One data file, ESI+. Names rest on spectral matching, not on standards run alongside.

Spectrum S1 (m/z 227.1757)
S, 50-100%: 100.1121 [C6H14N+ loss of C6H9NO2],227.1757 [C12H23N2O2+ (precursor)]
M, 15-50%: 209.1652 [C12H21N2O+ loss of H2O]
W, 0-15%: 83.0858 [C6H11+ loss of C6H12N2O2],90.9767,93.0699,95.0855,107.0857,121.0648,121.1012,135.0806,149.0957,163.0752,181.0858,221.9048
Annotation?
The ion is C12H23N2O2+. RT = 30 s

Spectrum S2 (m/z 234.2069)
S, 50-100%: 174.1490 [C9H20NO2+ loss of C3H8O],234.2063 [C12H28NO3+ (precursor)]
M, 15-50%: 98.0965 [C6H12N+ loss of C6H16O3],156.1384 [C9H18NO+ loss of C3H10O2]
W, 0-15%: 81.0701,96.0808,114.0914 [C6H12NO+ loss of C6H16O2],116.1071 [C6H14NO+ loss of C6H14O2],138.1277,154.1227,216.1591,216.1937
Which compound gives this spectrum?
C12H28NO3+; most likely C12H27NO3 as [M+H]+. No structure assigned. Class: Organooxygen compounds. RT = 42 s

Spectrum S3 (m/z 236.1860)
S, 50-100%: 174.1490 [C9H20NO2+ loss of C2H6O2],236.1856 [C11H26NO4+ (precursor)]
M, 15-50%: 98.0965 [C6H12N+ loss of C5H14O4],156.1385 [C9H18NO+ loss of C2H8O3],218.1753 [C11H24NO3+ loss of H2O]
W, 0-15%: 81.0701,91.0543,96.0808,114.0914 [C6H12NO+ loss of C5H14O3],116.1071 [C6H14NO+ loss of C5H12O3],138.1278 [C9H16N+ loss of C2H10O4],160.1333
What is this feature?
C11H26NO4+; most likely C11H25NO4 as [M+H]+. No structure assigned. RT = 44 s.
Possible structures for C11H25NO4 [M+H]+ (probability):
- CC(O)CN(CC(C)O)CC(C)OCCO (0.38)
- none of these (0.62)

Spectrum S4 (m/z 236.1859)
S, 50-100%: 174.1490 [C9H20NO2+ loss of C2H6O2],236.1857 [C11H26NO4+ (precursor)]
M, 15-50%: 98.0965 [C6H12N+ loss of C5H14O4],156.1384 [C9H18NO+ loss of C2H8O3],218.1752 [C11H24NO3+ loss of H2O]
W, 0-15%: 81.0701,96.0808,114.0914 [C6H12NO+ loss of C5H14O3],116.1070 [C6H14NO+ loss of C5H12O3],138.1279 [C9H16N+ loss of C2H10O4],160.1334
Which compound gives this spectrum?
C11H26NO4+; most likely C11H25NO4 as [M+H]+. No structure assigned. RT = 49 s.
Possible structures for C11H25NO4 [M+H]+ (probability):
- CC(O)CN(CC(C)O)CC(C)OCCO (0.38)
- none of these (0.62)

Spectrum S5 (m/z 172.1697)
S, 50-100%: 172.1697 [C10H22NO+ (precursor)]
M, 15-50%: 90.0914 [C4H12NO+ loss of C6H10]
W, 0-15%: 83.0857 [C6H11+ loss of C4H11NO],109.1012 [C8H13+ loss of C2H9NO],112.0758,114.0914,126.0553,154.0858,154.1225
Annotation?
C10H22NO+; most likely C10H21NO as [M+H]+. No structure assigned. RT = 51 s

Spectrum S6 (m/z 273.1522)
S, 50-100%: 93.0700 [C7H9+ loss of C7H16O3S],133.1013 [C10H13+ loss of C4H12O3S]
M, 15-50%: 95.0492 [C6H7O+ loss of C8H18O2S],99.0441 [C5H7O2+ loss of C9H18OS],109.0649 [C7H9O+ loss of C7H16O2S],151.1119 [C10H15O+ loss of C4H10O2S],169.1223 [C10H17O2+ loss of C4H8OS],211.1329 [C12H19O3+ loss of C2H6S],273.1513 [C14H25O3S+ (precursor)]
W, 0-15%: 91.0543 [C7H7+ loss of C7H18O3S],95.0856 [C7H11+ loss of C7H14O3S],105.0700 [C8H9+ loss of C6H16O3S],107.0855 [C8H11+ loss of C6H14O3S],109.1011 [C8H13+ loss of C6H12O3S],135.0806 [C9H11O+ loss of C5H14O2S],153.0913 [C9H13O2+ loss of C5H12OS],175.1118 [C12H15O+ loss of C2H10O2S],193.1220 [C12H17O2+ loss of C2H8OS]
Annotation?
Tentative composition C14H25O3S+. RT = 51 s

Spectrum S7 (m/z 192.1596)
S, 50-100%: 174.1489 [C9H20NO2+ loss of H2O],192.1593 [C9H22NO3+ (precursor)]
M, 15-50%: 98.0965 [C6H12N+ loss of C3H10O3],156.1384 [C9H18NO+ loss of 2 H2O]
W, 0-15%: 81.0701 [C6H9+ loss of C3H13NO3],114.0914 [C6H12NO+ loss of C3H10O2],116.1070 [C6H14NO+ loss of C3H8O2],119.0492,134.1176,138.1277 [C9H16N+ loss of 3 H2O]
Best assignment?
[M+H]+, C9H21NO3, CC(O)CN(CC(C)O)CC(C)O, Triisopropanolamine [level 2] Regioisomers cannot be ruled out by MS2. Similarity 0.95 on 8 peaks. RT = 53 s

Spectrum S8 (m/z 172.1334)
S, 50-100%: 90.0914 [C4H12NO+ loss of C5H6O],172.1335 [C9H18NO2+ (precursor)]
M, 15-50%: 83.0857 [C6H11+ loss of C3H7NO2]
W, 0-15%: 81.0701,84.0447,96.0809,109.1013 [C8H13+ loss of CH5NO2],112.0759 [C6H10NO+ loss of C3H8O],114.0914 [C6H12NO+ loss of C3H6O],126.0550,126.0914 [C7H12NO+ loss of C2H6O],130.0864,154.0861,154.1227 [C9H16NO+ loss of H2O]
Which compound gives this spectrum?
The ion is C9H18NO2+. RT = 55 s

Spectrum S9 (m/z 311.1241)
S, 50-100%: 311.1256 [C14H19N2O6+ (precursor)]
M, 15-50%: 293.1139 [C14H17N2O5+ loss of H2O]
W, 0-15%: 99.0441 [C5H7O2+],109.0648 [C7H9O+],119.0856 [C9H11+ loss of C5H8N2O6],123.0807,136.0759 [C8H10NO+ loss of C6H9NO5],221.0922 [C11H13N2O3+ loss of C3H6O3],247.1080 [C13H15N2O3+ loss of CH2O2 + H2O],248.0921 [C13H14NO4+ loss of CH5NO2],249.1241 [C13H17N2O3+ loss of CH2O3],265.0839,265.1187 [C13H17N2O4+ loss of CH2O2],267.1343 [C13H19N2O4+ loss of CO2],275.1023 [C14H15N2O4+ loss of 2 H2O],293.0770,293.1496,294.1063
Annotation?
C14H19N2O6+; most likely C14H18N2O6 as [M+H]+. No structure assigned. RT = 55 s

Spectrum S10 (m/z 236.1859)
S, 50-100%: 174.1489 [C9H20NO2+ loss of C2H6O2],236.1857 [C11H26NO4+ (precursor)]
M, 15-50%: 98.0964 [C6H12N+ loss of C5H14O4],156.1384 [C9H18NO+ loss of C2H8O3],218.1752 [C11H24NO3+ loss of H2O]
W, 0-15%: 81.0700,96.0808,114.0914 [C6H12NO+ loss of C5H14O3],116.1070 [C6H14NO+ loss of C5H12O3],138.1277 [C9H16N+ loss of C2H10O4],160.1333
Which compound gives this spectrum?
C11H26NO4+; most likely C11H25NO4 as [M+H]+. No structure assigned. RT = 56 s.
Possible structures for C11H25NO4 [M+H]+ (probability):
- CC(O)CN(CC(C)O)CC(C)OCCO (0.38)
- none of these (0.62)

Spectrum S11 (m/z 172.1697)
S, 50-100%: 172.1697 [C10H22NO+ (precursor)]
M, 15-50%: 90.0914 [C4H12NO+ loss of C6H10]
W, 0-15%: 83.0857 [C6H11+ loss of C4H11NO],109.1012 [C8H13+ loss of C2H9NO],112.0758,114.0914,130.0866,154.0858,154.1226
Identity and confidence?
C10H22NO+; most likely C10H21NO as [M+H]+. No structure assigned. RT = 57 s

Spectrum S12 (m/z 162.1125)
S, 50-100%: 98.0965 [C6H12N+ loss of CH2O2 + H2O],144.1020 [C7H14NO2+ loss of H2O]
M, 15-50%: 116.1070 [C6H14NO+ loss of CH2O2]
W, 0-15%: 81.0700,126.0914 [C7H12NO+ loss of 2 H2O],134.1176 [C6H16NO2+ loss of CO],162.1128 [C7H16NO3+ (precursor)]
What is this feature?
The ion is C7H16NO3+. Class: Carboxylic acids and derivatives. RT = 62 s

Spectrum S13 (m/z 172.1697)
S, 50-100%: 172.1697 [C10H22NO+ (precursor)]
M, 15-50%: 90.0914 [C4H12NO+ loss of C6H10]
W, 0-15%: 83.0857 [C6H11+ loss of C4H11NO],109.1012,114.0914
Best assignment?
C10H22NO+; most likely C10H21NO as [M+H]+. No structure assigned. RT = 63 s

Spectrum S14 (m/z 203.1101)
S, 50-100%: 99.0441 [C5H7O2+ loss of C5H12S]
M, 15-50%: 95.0856 [C7H11+ loss of C3H8O2S],141.0910 [C8H13O2+ loss of C2H6S],203.1100 [C10H19O2S+ (precursor)]
W, 0-15%: 81.0701 [C6H9+ loss of C4H10O2S],97.0649 [C6H9O+ loss of C4H10OS],99.0804,113.0961,123.0805
What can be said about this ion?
Tentative composition C10H19O2S+. RT = 63 s

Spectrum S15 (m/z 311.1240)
S, 50-100%: 311.1245 [C14H19N2O6+ (precursor)]
M, 15-50%: 293.1130 [C14H17N2O5+ loss of H2O]
W, 0-15%: 99.0440 [C5H7O2+],110.0602 [C6H8NO+],203.1192,231.1136 [C13H15N2O2+ loss of CH4O4],232.0971 [C13H14NO3+ loss of CH5NO3],247.1078 [C13H15N2O3+ loss of CH2O2 + H2O],249.1249,251.1039,265.1186 [C13H17N2O4+ loss of CH2O2],266.1046,267.1348 [C13H19N2O4+ loss of CO2],275.1034 [C14H15N2O4+ loss of 2 H2O],276.0888,293.0775,293.1482,294.1003
Which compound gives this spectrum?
C14H19N2O6+; most likely C14H18N2O6 as [M+H]+. No structure assigned. RT = 64 s

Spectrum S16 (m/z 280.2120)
S, 50-100%: 280.2122 [C13H30NO5+ (precursor)]
M, 15-50%: 98.0965 [C6H12N+ loss of C7H18O5],156.1385,174.1490 [C9H20NO2+ loss of C4H10O3],218.1753 [C11H24NO3+ loss of C2H6O2]
W, 0-15%: 81.0701 [C6H9+ loss of C7H21NO5],83.0493,96.0808 [C6H10N+ loss of C7H20O5],101.0598 [C5H9O2+ loss of C8H21NO3],112.1122,114.0914 [C6H12NO+ loss of C7H18O4],116.1070 [C6H14NO+ loss of C7H16O4],120.0808 [C8H10N+ loss of C5H20O5],138.1278 [C9H16N+ loss of C4H14O5],160.1334 [C8H18NO2+ loss of C5H12O3],200.1645 [C11H22NO2+ loss of C2H8O3],204.1591,262.2015 [C13H28NO4+ loss of H2O]
Best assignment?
The ion is C13H30NO5+. RT = 67 s

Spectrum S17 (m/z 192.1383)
S, 50-100%: 119.0493 [C8H7O+ loss of C4H11N],192.1383 [C12H18NO+ (precursor)]
W, 0-15%: 91.0541,97.0650 [C6H9O+ loss of C6H9N],98.0965 [C6H12N+ loss of C6H6O],99.0442,100.0758 [C5H10NO+ loss of C7H8],109.0650,111.0804 [C7H11O+ loss of C5H7N],115.0755,116.1071 [C6H14NO+ loss of C6H4],129.0545,139.0755,146.0599,157.0861,164.1067,174.0911,174.1490
Identity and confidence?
The ion is C12H18NO+. Class: Benzene and substituted derivatives. RT = 67 s

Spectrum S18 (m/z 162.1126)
S, 50-100%: 98.0965 [C6H12N+ loss of CH2O2 + H2O],144.1020 [C7H14NO2+ loss of H2O]
M, 15-50%: 116.1070 [C6H14NO+ loss of CH2O2]
W, 0-15%: 81.0701,126.0914 [C7H12NO+ loss of 2 H2O],134.1176 [C6H16NO2+ loss of CO],162.1129 [C7H16NO3+ (precursor)]
Best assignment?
The ion is C7H16NO3+. Class: Carboxylic acids and derivatives. RT = 68 s

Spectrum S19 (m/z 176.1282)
S, 50-100%: 116.1071 [C6H14NO+ loss of C2H4O2],158.1177 [C8H16NO2+ loss of H2O]
M, 15-50%: 98.0965 [C6H12N+ loss of C2H6O3],134.1176 [C6H16NO2+ loss of C2H2O]
W, 0-15%: 100.0757,101.0597 [C5H9O2+ loss of C3H9NO],130.0652,140.1069,176.1281 [C8H18NO3+ (precursor)]
Identity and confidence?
C8H18NO3+; most likely C8H17NO3 as [M+H]+. No structure assigned. RT = 68 s.
Possible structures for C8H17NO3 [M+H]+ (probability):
- N,N-bis(2-hydroxypropyl)acetamide, CC(=O)N(CC(C)O)CC(C)O (0.12)
- none of these (0.88)

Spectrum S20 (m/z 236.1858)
S, 50-100%: 174.1490 [C9H20NO2+ loss of C2H6O2],236.1852 [C11H26NO4+ (precursor)]
M, 15-50%: 98.0965 [C6H12N+ loss of C5H14O4],156.1385 [C9H18NO+ loss of C2H8O3],218.1750 [C11H24NO3+ loss of H2O]
W, 0-15%: 81.0699 [C6H9+ loss of C5H17NO4],91.0543 [C7H7+ loss of C4H19NO4],114.0918 [C6H12NO+ loss of C5H14O3],116.1073 [C6H14NO+ loss of C5H12O3],120.0808 [C8H10N+ loss of C3H16O4],159.0651,160.1336 [C8H18NO2+ loss of C3H8O2],162.0909,183.1011,190.0846,192.1013,218.0796,218.1176
Which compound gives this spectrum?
The ion is C11H26NO4+. RT = 69 s

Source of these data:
Source given for the study: environmental samples
Mass spectrometer: Q Exactive
Study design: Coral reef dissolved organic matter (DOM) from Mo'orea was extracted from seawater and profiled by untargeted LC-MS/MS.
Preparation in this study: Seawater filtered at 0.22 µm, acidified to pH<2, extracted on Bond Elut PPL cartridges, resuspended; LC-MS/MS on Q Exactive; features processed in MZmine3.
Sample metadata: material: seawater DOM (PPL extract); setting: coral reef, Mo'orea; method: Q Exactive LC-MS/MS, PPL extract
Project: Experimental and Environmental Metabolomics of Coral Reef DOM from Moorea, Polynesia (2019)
